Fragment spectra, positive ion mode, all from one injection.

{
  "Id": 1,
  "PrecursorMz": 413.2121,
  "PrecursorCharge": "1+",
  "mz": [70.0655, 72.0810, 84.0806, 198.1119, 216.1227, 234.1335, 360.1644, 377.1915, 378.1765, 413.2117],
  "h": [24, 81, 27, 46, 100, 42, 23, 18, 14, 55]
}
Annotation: C16H33N2O10+; most likely C16H32N2O10 as [M+H]+. No structure assigned. RT = 0.3 min.
Peak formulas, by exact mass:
70.0655 C4H8N+
72.0810 C4H10N+
84.0806 C5H10N+
198.1119 C10H16NO3+
216.1227 C10H18NO4+ (C6H15NO6 lost)
234.1335 C10H20NO5+ (C6H13NO5 lost)
360.1644 C16H26NO8+ (2 H2O + NH3 lost)
377.1915 C16H29N2O8+ (2 H2O lost)
378.1765 C16H28NO9+ (H2O + NH3 lost)
413.2117 C16H33N2O10+ precursor

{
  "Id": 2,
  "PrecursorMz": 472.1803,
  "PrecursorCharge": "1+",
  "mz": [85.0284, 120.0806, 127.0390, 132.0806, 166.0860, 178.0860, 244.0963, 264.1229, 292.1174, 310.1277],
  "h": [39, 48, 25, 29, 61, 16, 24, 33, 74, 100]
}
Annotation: Ion formula C21H30NO11+; adduct and structure open. RT = 0.5 min.
Peak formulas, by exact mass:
85.0284 C4H5O2+
120.0806 C8H10N+
127.0390 C6H7O3+
132.0806 C9H10N+
166.0860 C9H12NO2+
178.0860 C10H12NO2+
244.0963 C14H14NO3+
264.1229 C14H18NO4+
292.1174 C15H18NO5+ (C6H12O6 lost)
310.1277 C15H20NO6+ (C6H10O5 lost)

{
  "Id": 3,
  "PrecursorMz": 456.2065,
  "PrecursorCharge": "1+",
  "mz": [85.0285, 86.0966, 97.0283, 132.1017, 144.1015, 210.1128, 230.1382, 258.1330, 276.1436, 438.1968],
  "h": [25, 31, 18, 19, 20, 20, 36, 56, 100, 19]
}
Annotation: Ion formula C18H34NO12+; adduct and structure open. RT = 0.4 min.
Peak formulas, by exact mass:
85.0285 C4H5O2+
86.0966 C5H12N+
97.0283 C5H5O2+
132.1017 C6H14NO2+
144.1015 C7H14NO2+
210.1128 C11H16NO3+
230.1382 C11H20NO4+
258.1330 C12H20NO5+ (C6H14O7 lost)
276.1436 C12H22NO6+ (C6H12O6 lost)
438.1968 C18H32NO11+ (H2O lost)

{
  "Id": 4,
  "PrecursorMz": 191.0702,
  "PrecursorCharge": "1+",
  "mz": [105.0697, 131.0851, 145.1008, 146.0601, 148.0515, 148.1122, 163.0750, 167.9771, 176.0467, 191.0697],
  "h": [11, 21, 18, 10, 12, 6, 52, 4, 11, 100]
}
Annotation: 3,4-Dimethoxycinnamic acid, COc1ccc(C=CC(=O)O)cc1OC; C11H12O4, [M+H-H2O]+. No standard was run. RT = 2.6 min.
Peak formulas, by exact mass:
105.0697 C8H9+ (C3H2O3 lost)
148.0515 C9H8O2+•
163.0750 C10H11O2+ (CO lost)
176.0467 C10H8O3+•
191.0697 C11H11O3+ precursor
Candidates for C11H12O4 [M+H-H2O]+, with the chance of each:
3,4-Dimethoxycinnamic acid, COc1ccc(C=CC(=O)O)cc1OC (92%)
other (8%)

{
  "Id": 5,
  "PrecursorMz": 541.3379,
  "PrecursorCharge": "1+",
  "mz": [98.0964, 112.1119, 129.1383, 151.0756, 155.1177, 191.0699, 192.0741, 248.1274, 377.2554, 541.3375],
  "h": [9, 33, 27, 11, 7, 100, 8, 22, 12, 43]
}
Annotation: C30H45N4O5+; most likely C30H44N4O5 as [M+H]+. No structure assigned. RT = 2.5 min.
Peak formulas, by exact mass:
98.0964 C6H12N+
112.1119 C7H14N+
129.1383 C7H17N2+
151.0756 C9H11O2+
155.1177 C8H15N2O+
191.0699 C11H11O3+
248.1274 C14H18NO3+
541.3375 C30H45N4O5+ precursor

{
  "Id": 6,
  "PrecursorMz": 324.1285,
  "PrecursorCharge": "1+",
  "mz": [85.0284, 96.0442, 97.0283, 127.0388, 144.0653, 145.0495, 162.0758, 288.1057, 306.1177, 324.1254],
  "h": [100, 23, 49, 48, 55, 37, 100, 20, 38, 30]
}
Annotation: Ion formula C12H22NO9+; adduct and structure open. RT = 0.3 min.
Peak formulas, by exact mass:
85.0284 C4H5O2+
96.0442 C5H6NO+
97.0283 C5H5O2+
127.0388 C6H7O3+ (C6H15NO6 lost)
144.0653 C6H10NO3+ (C6H12O6 lost)
145.0495 C6H9O4+ (C6H13NO5 lost)
162.0758 C6H12NO4+ (C6H10O5 lost)
306.1177 C12H20NO8+ (H2O lost)
324.1254 C12H22NO9+ precursor

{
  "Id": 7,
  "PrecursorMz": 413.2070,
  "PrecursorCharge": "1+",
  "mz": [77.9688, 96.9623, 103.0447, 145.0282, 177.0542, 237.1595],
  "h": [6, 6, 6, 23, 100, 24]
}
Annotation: C23H29N2O5+; most likely C23H28N2O5 as [M+H]+. No structure assigned. Class: Cinnamic acids and derivatives. RT = 3.5 min.
Peak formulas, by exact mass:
145.0282 C9H5O2+
177.0542 C10H9O3+
237.1595 C13H21N2O2+ (C10H8O3 lost)
Candidates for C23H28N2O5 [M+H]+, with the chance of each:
COc1cc(C=CC(=O)NCCCCNC(=O)CCc2ccc(O)cc2)ccc1O (in silico) (16%)
COc1cc(C=CC(=O)N(CCCCN)C(=O)CCc2ccc(O)cc2)ccc1O (in silico) (4%)
other (80%)

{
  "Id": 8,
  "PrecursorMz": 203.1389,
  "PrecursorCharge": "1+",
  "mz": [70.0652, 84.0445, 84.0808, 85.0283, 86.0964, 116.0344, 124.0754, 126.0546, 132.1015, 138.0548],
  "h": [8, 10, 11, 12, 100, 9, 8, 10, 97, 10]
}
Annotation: Formula C9H18N2O3, ion [M+H]+. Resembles Ala-Leu (CC(C)CC(NC(=O)C(C)N)C(=O)O) but not peak for peak; possibly an isomer. Alternative with the same formula: Ala-Ile (CCC(C)C(N=C(O)C(C)N)C(=O)O). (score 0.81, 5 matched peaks). RT = 0.6 min.
Peak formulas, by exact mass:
86.0964 C5H12N+ (C4H7NO3 lost)
132.1015 C6H14NO2+ (C3H5NO lost)

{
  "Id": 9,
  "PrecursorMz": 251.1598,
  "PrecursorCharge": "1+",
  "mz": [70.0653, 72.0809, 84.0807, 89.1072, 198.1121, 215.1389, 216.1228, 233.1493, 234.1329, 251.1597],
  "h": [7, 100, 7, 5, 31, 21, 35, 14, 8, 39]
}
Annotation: C10H23N2O5+; most likely C10H22N2O5 as [M+H]+. No structure assigned. Class: Organooxygen compounds. RT = 0.2 min.
Peak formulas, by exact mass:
70.0653 C4H8N+ (C6H15NO5 lost)
72.0809 C4H10N+ (C6H13NO5 lost)
84.0807 C5H10N+ (C5H13NO5 lost)
89.1072 C4H13N2+ (C6H10O5 lost)
198.1121 C10H16NO3+ (2 H2O + NH3 lost)
215.1389 C10H19N2O3+ (2 H2O lost)
216.1228 C10H18NO4+ (H2O + NH3 lost)
233.1493 C10H21N2O4+ (H2O lost)
234.1329 C10H20NO5+ (NH3 lost)
251.1597 C10H23N2O5+ precursor
Candidates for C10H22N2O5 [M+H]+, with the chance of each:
NCCCCNCC(=O)C(O)C(O)C(O)CO (in silico) (5%)
NCCCCNC1C(O)OC(CO)C(O)C1O (in silico) (4%)
NCCCCNCC1(O)OC(CO)C(O)C1O (in silico) (4%)
NCCCCNC(C=O)C(O)C(O)C(O)CO (in silico) (3%)
other (84%)

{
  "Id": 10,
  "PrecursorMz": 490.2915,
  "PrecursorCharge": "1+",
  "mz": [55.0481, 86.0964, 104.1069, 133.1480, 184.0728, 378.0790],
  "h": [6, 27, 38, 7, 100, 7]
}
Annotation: Level 3: LPC 16:3 | C24H44NO7P | [M+H]+. The chain is known only by its carbons and double bonds. RT = 5.3 min.
Peak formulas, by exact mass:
86.0964 C5H12N+
104.1069 C5H14NO+
184.0728 C5H15NO4P+

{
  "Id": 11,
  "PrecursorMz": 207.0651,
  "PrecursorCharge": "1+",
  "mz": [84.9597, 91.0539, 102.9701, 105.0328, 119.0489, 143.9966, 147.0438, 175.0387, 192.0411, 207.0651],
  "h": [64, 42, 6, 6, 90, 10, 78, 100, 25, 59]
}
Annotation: Ion formula C11H11O4+; adduct and structure open. RT = 2.9 min.
Peak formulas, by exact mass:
91.0539 C7H7+ (C4H4O4 lost)
105.0328 C7H5O+ (C4H6O3 lost)
119.0489 C8H7O+ (C3H4O3 lost)
147.0438 C9H7O2+ (C2H4O2 lost)
175.0387 C10H7O3+ (CH4O lost)
192.0411 C10H8O4+•
207.0651 C11H11O4+ precursor

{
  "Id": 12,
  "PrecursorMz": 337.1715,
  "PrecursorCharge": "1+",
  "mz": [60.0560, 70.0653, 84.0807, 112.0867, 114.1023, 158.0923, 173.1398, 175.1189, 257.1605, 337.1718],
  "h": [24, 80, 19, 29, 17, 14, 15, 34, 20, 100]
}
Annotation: C12H25N4O7+; most likely C12H24N4O7 as [M+H]+. No structure assigned. RT = 0.3 min.
Peak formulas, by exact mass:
70.0653 C4H8N+
84.0807 C5H10N+
112.0867 C5H10N3+
114.1023 C5H12N3+
158.0923 C6H12N3O2+ (C6H13NO5 lost)
173.1398 C7H17N4O+ (C5H8O6 lost)
175.1189 C6H15N4O2+ (C6H10O5 lost)
257.1605 C11H21N4O3+ (CH4O4 lost)
337.1718 C12H25N4O7+ precursor
Candidates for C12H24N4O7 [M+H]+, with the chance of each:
N2-Fructopyranosylarginine, N=C(N)NCCCC(NCC1(O)OCC(O)C(O)C1O)C(=O)O (22%)
NC(N)=NCCCC(NCC(=O)C(O)C(O)C(O)CO)C(=O)O (9%)
NC(N)=NCCCC(NC1C(O)OC(CO)C(O)C1O)C(=O)O (5%)
other (64%)

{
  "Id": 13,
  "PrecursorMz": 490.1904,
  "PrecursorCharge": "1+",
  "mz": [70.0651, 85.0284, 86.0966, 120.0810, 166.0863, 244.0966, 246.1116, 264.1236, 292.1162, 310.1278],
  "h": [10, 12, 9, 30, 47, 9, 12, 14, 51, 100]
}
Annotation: C21H32NO12+; most likely C21H31NO12 as [M+H]+. No structure assigned. RT = 0.5 min.
Peak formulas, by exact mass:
70.0651 C4H8N+
85.0284 C4H5O2+
86.0966 C5H12N+
120.0810 C8H10N+
166.0863 C9H12NO2+
244.0966 C14H14NO3+
246.1116 C14H16NO3+
264.1236 C14H18NO4+
310.1278 C15H20NO6+ (C6H12O6 lost)
Candidates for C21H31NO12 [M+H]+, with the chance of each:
O=C(O)C(Cc1ccccc1)NCC1(O)OCC(O)C(OC2OC(CO)C(O)C(O)C2O)C1O (19%)
O=C(O)C(Cc1ccccc1)NCC1(O)OC(CO)C(OC2OC(CO)C(O)C(O)C2O)C1O (in silico) (5%)
other (76%)

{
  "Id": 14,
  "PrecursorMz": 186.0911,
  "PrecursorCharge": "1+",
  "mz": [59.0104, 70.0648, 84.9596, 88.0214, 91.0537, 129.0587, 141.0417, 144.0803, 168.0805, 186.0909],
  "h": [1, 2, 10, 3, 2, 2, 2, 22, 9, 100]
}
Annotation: Ion formula C12H12NO+; adduct and structure open. RT = 3.3 min.
Peak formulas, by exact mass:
70.0648 C4H8N+ (C8H4O lost)
91.0537 C7H7+ (C5H5NO lost)
144.0803 C10H10N+ (C2H2O lost)
168.0805 C12H10N+ (H2O lost)
186.0909 C12H12NO+ precursor
Candidates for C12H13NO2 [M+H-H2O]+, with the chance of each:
Indole-3-butyric acid, O=C(O)CCCc1c[nH]c2ccccc12 (13%)
other (87%)

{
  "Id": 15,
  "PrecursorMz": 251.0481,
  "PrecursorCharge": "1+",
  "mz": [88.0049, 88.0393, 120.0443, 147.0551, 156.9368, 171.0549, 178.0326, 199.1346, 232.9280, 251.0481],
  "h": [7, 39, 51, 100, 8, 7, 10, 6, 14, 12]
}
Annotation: C11H11N2O3S+; most likely C11H10N2O3S as [M+H]+. No structure assigned. RT = 1.6 min.
Peak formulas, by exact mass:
88.0393 C3H6NO2+ (C8H5NOS lost)
120.0443 C7H6NO+ (C4H5NO2S lost)
147.0551 C8H7N2O+ (C3H4O2S lost)
171.0549 C10H7N2O+ (CH4O2S lost)
178.0326 C9H8NOS+ (C2H3NO2 lost)
251.0481 C11H11N2O3S+ precursor
Candidates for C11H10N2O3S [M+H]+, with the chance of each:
O=C(O)C1CSC2(N1)C(=O)Nc1ccccc12 (11%)
O=C(O)C1CSC2Nc3ccccc3C(=O)N21 (in silico) (7%)
O=C(O)C1CSC(c2nc3ccccc3o2)N1 (in silico) (6%)
other (76%)

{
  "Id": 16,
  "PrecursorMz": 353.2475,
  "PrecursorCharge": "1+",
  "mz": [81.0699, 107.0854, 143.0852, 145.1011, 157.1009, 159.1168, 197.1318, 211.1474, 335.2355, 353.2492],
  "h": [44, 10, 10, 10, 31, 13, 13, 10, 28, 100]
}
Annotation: Not annotated. RT = 4.2 min

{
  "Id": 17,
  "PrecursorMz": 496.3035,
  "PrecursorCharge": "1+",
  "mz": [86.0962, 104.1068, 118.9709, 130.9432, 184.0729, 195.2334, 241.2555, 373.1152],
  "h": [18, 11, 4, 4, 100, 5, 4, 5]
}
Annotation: Lipid PC 15:0 (C23H46NO8P, [M+H]+); chains and positions are not fixed. RT = 3.8 min.
Peak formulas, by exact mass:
86.0962 C5H12N+
104.1068 C5H14NO+
184.0729 C5H15NO4P+

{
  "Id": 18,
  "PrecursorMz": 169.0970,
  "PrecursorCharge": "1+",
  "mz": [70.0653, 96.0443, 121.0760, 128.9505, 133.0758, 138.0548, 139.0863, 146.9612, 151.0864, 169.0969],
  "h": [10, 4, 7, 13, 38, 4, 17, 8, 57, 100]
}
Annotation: Ion formula C8H13N2O2+; adduct and structure open. RT = 0.5 min.
Peak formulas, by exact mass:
70.0653 C4H8N+ (C4H5NO2 lost)
96.0443 C5H6NO+ (C3H7NO lost)
121.0760 C7H9N2+ (CH4O2 lost)
133.0758 C8H9N2+ (2 H2O lost)
138.0548 C7H8NO2+ (CH5N lost)
139.0863 C7H11N2O+ (CH2O lost)
151.0864 C8H11N2O+ (H2O lost)
169.0969 C8H13N2O2+ precursor

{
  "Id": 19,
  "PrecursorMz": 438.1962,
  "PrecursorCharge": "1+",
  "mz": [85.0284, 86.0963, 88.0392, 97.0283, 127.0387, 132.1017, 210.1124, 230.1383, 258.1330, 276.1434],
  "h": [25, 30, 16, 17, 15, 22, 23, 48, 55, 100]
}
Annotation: Ion formula C18H32NO11+; adduct and structure open. RT = 0.4 min.
Peak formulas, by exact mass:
85.0284 C4H5O2+
86.0963 C5H12N+
88.0392 C3H6NO2+
97.0283 C5H5O2+
127.0387 C6H7O3+
132.1017 C6H14NO2+
210.1124 C11H16NO3+
230.1383 C11H20NO4+
258.1330 C12H20NO5+ (C6H12O6 lost)
276.1434 C12H22NO6+ (C6H10O5 lost)

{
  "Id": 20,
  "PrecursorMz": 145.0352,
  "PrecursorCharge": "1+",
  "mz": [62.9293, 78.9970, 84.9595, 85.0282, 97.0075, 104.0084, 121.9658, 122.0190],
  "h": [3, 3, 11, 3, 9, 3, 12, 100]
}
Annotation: Not annotated. RT = 2.2 min

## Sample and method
Source: Rattus
Instrument: Q Exactive
Preparation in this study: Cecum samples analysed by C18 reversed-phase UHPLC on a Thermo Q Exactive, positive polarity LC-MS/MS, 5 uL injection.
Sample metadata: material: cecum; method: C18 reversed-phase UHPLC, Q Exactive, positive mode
Title: SEED - Rat Cecum
Keywords: SEED, CMI, rat, cecum
